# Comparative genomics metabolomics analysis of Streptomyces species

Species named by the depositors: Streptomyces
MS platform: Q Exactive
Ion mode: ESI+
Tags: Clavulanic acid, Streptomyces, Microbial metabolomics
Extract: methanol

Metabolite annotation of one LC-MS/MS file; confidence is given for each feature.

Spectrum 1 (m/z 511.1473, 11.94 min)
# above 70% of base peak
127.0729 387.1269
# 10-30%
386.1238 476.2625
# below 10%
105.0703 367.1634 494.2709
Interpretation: Unassigned.

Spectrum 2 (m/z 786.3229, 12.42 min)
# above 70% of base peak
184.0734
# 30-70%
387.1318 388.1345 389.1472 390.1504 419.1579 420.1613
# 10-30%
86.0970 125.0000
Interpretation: Unknown.
